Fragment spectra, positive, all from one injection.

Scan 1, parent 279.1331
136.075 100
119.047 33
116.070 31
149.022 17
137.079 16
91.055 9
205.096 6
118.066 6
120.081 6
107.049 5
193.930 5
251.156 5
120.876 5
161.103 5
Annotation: Likely formula C14H18N2O4 ([M+H]+, ion C14H19N2O4+). Retention 0.7 min.
Annotated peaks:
205.096 C11H13N2O2+
149.022 C8H5O3+
136.075 C8H10NO+
120.081 C8H10N+
116.070 C5H10NO2+
107.049 C7H7O+
91.055 C7H7+

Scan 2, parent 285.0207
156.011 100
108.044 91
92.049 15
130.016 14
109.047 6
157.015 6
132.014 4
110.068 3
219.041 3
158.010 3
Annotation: [M+H]+ of C10H9ClN4O2S: Sulfachloropyridazine, Nc1ccc(S(=O)(=O)Nc2ccc(Cl)nn2)cc1, or an isomer much like it. Class: Benzene and substituted derivatives. Retention 3.5 min.
Annotated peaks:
156.011 C6H6NO2S+
130.016 C4H5ClN3+
108.044 C6H6NO+
92.049 C6H6N+
Possible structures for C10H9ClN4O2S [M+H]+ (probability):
Sulfachloropyridazine, Nc1ccc(S(=O)(=O)Nc2ccc(Cl)nn2)cc1: 0.45
Sulfaclozine, Nc1ccc(S(=O)(=O)Nc2cncc(Cl)n2)cc1: 0.04
none of these: 0.51

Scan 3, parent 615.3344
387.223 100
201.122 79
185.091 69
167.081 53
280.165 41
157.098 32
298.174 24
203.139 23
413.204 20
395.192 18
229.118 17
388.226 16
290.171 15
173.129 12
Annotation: Likely formula C27H46N6O10 ([M+H]+, ion C27H47N6O10+). Class: Polypeptides. Retention 4.0 min.
Annotated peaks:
290.171 C12H24N3O5+
280.165 C14H22N3O3+
203.139 C9H19N2O3+
201.122 C9H17N2O3+
185.091 C8H13N2O3+
167.081 C8H11N2O2+
157.098 C7H13N2O2+

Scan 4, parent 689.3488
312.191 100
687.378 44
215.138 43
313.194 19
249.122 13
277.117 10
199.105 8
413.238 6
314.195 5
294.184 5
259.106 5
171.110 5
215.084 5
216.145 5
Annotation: Likely formula C33H48N6O10 ([M+H]+, ion C33H49N6O10+). Retention 4.0 min.
Annotated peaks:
312.191 C15H26N3O4+
294.184 C20H24NO+
259.106 C14H15N2O3+
249.122 C13H17N2O3+
216.145 C8H18N5O2+
215.138 C10H19N2O3+
215.084 C17H11+
Possible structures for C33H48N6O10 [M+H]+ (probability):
CC(C)C(NC(=O)C1CCCN1C(=O)C1CCCN1C(=O)C(NC(=O)C(Cc1ccccc1)NC(=O)C(N)CCC(=O)O)C(C)O)C(=O)O (in silico): 0.21
none of these: 0.79

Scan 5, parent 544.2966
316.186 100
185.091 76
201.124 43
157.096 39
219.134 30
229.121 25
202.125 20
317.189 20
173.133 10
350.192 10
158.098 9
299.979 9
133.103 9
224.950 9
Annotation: Likely formula C24H41N5O9 ([M+H]+, ion C24H42N5O9+). Retention 4.2 min.
Annotated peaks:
350.192 C14H28N3O7+
316.186 C14H26N3O5+
229.121 C15H17O2+
219.134 C9H19N2O4+
201.124 C9H17N2O3+
185.091 C8H13N2O3+
157.096 C7H13N2O2+

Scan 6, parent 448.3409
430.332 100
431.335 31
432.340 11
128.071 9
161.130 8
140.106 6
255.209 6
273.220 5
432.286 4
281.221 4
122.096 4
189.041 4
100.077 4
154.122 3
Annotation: The ion is C27H46NO4+. Class: Steroids and steroid derivatives. Retention 5.3 min.
Annotated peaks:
430.332 C27H44NO3+
273.220 C19H29O+
255.209 C19H27+
140.106 C8H14NO+
128.071 C6H10NO2+

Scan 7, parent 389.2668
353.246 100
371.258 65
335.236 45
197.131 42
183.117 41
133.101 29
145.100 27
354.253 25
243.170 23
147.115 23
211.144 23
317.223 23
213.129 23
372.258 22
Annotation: The ion is C24H37O4+. Class: Steroids and steroid derivatives. Retention 5.8 min.
Annotated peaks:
371.258 C24H35O3+
354.253 C24H34O2+•
353.246 C24H33O2+
335.236 C24H31O+
183.117 C14H15+
145.100 C11H13+
133.101 C10H13+

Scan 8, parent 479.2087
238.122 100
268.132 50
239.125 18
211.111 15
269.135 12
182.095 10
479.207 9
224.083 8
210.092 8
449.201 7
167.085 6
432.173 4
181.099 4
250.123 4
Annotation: Likely formula C28H31ClN2O3 ([M+H]+, ion C28H32ClN2O3+). Retention 5.8 min.
Annotated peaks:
479.207 precursor
432.173 C27H27ClNO2+
268.132 C17H18NO2+
238.122 C16H16NO+
224.083 C12H15ClNO+
211.111 C15H15O+
210.092 C14H12NO+
182.095 C13H12N+
181.099 C8H18ClO2+
167.085 C13H11+

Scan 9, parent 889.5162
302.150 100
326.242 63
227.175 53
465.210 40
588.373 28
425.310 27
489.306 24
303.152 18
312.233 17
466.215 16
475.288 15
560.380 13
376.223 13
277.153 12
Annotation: Likely formula C47H68N8O9 ([M+H]+, ion C47H69N8O9+). Retention 5.8 min.
Annotated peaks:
326.242 C17H32N3O3+
312.233 C10H30N7O4+
302.150 C16H20N3O3+
277.153 C15H21N2O3+
227.175 C12H23N2O2+
Possible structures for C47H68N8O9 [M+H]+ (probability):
CC(C)CC(N)C(=O)NC(CC(C)C)C(=O)NC(C(=O)NC(C(=O)NC(Cc1ccc(O)cc1)C(=O)N1CCCC1C(=O)NC(Cc1c[nH]c2ccccc12)C(=O)O)C(C)C)C(C)C: 0.58
none of these: 0.42

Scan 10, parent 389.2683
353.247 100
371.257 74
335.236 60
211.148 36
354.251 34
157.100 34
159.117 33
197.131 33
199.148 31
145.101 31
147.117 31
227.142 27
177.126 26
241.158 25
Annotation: The ion is C24H37O4+. Retention 6.1 min.
Annotated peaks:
371.257 C24H35O3+
353.247 C24H33O2+
335.236 C24H31O+
241.158 C17H21O+
227.142 C16H19O+
211.148 C16H19+
199.148 C15H19+
197.131 C15H17+
177.126 C12H17O+
159.117 C12H15+
157.100 C12H13+
147.117 C11H15+
145.101 C11H13+

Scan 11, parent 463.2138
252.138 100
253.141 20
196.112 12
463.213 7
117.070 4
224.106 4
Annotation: desmethyl loperamide, CNC(=O)C(CCN1CCC(O)(c2ccc(Cl)cc2)CC1)(c1ccccc1)c1ccccc1; C28H31ClN2O2, [M+H]+. No standard was run. Retention 6.4 min.
Annotated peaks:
463.213 precursor
252.138 C17H18NO+ (piece *CCC(C(=O)NC)(c1ccccc1)c1ccccc1)
196.112 C14H14N+
117.070 C9H9+
Possible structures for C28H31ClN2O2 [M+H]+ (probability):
desmethyl loperamide, CNC(=O)C(CCN1CCC(O)(c2ccc(Cl)cc2)CC1)(c1ccccc1)c1ccccc1: 0.99
none of these: 0.01

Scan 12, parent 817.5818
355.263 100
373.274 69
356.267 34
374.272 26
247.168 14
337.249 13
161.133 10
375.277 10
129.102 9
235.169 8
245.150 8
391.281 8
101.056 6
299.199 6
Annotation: The ion is C48H81O10+. Retention 6.5 min.
Annotated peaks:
391.281 C24H39O4+
373.274 C24H37O3+
355.263 C24H35O2+
299.199 C20H27O2+
247.168 C16H23O2+
235.169 C15H23O2+

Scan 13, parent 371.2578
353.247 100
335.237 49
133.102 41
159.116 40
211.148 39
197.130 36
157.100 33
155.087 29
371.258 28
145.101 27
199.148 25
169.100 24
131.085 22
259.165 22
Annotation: The ion is C24H35O3+. May be an in-source fragment. Retention 6.5 min.
Annotated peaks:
371.258 precursor
353.247 C24H33O2+
335.237 C24H31O+
211.148 C16H19+
199.148 C15H19+
169.100 C13H13+
159.116 C12H15+
157.100 C12H13+
145.101 C11H13+
131.085 C10H11+

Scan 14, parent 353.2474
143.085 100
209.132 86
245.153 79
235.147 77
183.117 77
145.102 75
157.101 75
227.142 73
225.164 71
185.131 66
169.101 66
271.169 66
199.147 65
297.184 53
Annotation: The ion is C24H33O2+. May be an in-source fragment. Retention 6.6 min.
Annotated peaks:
297.184 C20H25O2+
271.169 C18H23O2+
245.153 C16H21O2+
235.147 C18H19+
227.142 C16H19O+
225.164 C17H21+
209.132 C16H17+
199.147 C15H19+
185.131 C14H17+
183.117 C14H15+
169.101 C13H13+
157.101 C12H13+
145.102 C11H13+
143.085 C11H11+

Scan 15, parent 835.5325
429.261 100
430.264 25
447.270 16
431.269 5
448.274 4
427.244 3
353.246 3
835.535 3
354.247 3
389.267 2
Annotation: The ion is C48H76NaO10+. Class: Steroids and steroid derivatives. Retention 6.6 min.

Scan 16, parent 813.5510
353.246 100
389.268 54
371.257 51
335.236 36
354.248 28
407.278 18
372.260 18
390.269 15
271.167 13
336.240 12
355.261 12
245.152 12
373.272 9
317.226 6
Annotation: The ion is C48H77O10+. Retention 6.6 min.
Annotated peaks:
407.278 C24H39O5+
389.268 C24H37O4+
373.272 C24H37O3+
371.257 C24H35O3+
355.261 C24H35O2+
353.246 C24H33O2+
335.236 C24H31O+
317.226 C24H29+
271.167 C18H23O2+
245.152 C16H21O2+

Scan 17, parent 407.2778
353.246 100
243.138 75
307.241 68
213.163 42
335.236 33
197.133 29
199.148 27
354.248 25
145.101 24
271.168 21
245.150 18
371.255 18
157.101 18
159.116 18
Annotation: Putatively 3-alpha-7-beta-12-keto (C24H38O5, [M+H]+): CC(CCC(=O)O)C1CCC2C3C(O)CC4CC(O)CCC4(C)C3CC(=O)C12C. Retention 6.6 min.
Annotated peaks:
371.255 C24H35O3+
353.246 C24H33O2+
335.236 C24H31O+
307.241 C23H31+
213.163 C16H21+
199.148 C15H19+
197.133 C15H17+
159.116 C12H15+
157.101 C12H13+
145.101 C11H13+

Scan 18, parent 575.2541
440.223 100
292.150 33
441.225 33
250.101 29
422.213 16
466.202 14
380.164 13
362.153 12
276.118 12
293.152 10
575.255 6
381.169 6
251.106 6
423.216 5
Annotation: Level 3: C33H35FN2O6 | [M+H]+ | para-Hydroxyatorvastatin or isomer | CC(C)c1c(C(=O)Nc2ccc(O)cc2)c(-c2ccccc2)c(-c2ccc(F)cc2)n1CCC(O)CC(O)CC(=O)O The isomer ortho-Hydroxyatorvastatin (CC(C)c1c(C(=O)Nc2ccccc2O)c(-c2ccccc2)c(-c2ccc(F)cc2)n1CCC(O)CC(O)CC(=O)O) fits about as well. Retention 6.8 min.
Annotated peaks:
575.255 precursor
422.213 C26H29FNO3+
292.150 C20H19FN+
276.118 C19H15FN+
250.101 C17H13FN+

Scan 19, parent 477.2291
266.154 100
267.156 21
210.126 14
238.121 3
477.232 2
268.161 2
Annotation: [M+H]+ of Loperamide (C29H33ClN2O2); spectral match. CN(C)C(=O)C(CCN1CCC(O)(c2ccc(Cl)cc2)CC1)(c1ccccc1)c1ccccc1 Regioisomers cannot be ruled out by MS2. Retention 6.9 min.
Annotated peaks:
477.232 precursor
266.154 C18H20NO+ (piece *CCC(C(=O)N(C)C)(c1ccccc1)c1ccccc1)
238.121 C16H16NO+ (piece *C(C(=O)N(C)C)(c1ccccc1)c1ccccc1)
210.126 C9H21ClNO2+

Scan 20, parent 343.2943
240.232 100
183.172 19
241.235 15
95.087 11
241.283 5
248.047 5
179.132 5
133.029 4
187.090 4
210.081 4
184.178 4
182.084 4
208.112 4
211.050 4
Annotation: The ion is C19H39N2O3+. Retention 7.0 min.
Annotated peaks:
240.232 C15H30NO+

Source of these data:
Source: Homo sapiens
MS platform: maXis
Preparation in this study: C18 reversed-phase LC-MS/MS, positive polarity, maXis instrument.
Run details: material: stool; clinical group: inflammatory bowel disease; method: C18 LC-MS/MS, positive mode, maXis
Project: IBD Biobank Stool Samples - C18-LC-MS/MS Positive Polarity
Repository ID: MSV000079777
